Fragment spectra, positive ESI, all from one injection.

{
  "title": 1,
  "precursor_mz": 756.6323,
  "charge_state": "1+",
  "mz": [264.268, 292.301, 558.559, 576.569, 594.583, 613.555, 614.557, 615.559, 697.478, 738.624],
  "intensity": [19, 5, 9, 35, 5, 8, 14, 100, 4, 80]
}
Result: [M+H]+ of HexCer 38:1;O2, C44H85NO8. Estimated probability 0.96. Eluted at 441 s.
Assigned peaks: 264.268 = C18H34N+ | 292.301 = C20H38N+ | 558.559 = C38H72NO+ | 576.569 = C38H74NO2+ | 594.583 = C38H76NO3+ | 613.555 = C41H73O3+ | 615.559 = C37H75O6+ | 738.624 = C44H84NO7+

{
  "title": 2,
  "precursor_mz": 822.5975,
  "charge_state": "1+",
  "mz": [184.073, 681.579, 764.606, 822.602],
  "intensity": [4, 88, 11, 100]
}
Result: Fragments are those of a phosphatidylethanolamine. Mass fits PE 42:5, C47H84NO8P, as [M+H]+. Eluted at 451 s.

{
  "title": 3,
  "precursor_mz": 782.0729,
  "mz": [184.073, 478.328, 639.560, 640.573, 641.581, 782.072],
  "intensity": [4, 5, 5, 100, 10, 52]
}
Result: Not annotated. Eluted at 443 s.

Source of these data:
Species: Mus musculus
Sample: enos background: +/+; genotype: db/m; health: control; material: retina
Title: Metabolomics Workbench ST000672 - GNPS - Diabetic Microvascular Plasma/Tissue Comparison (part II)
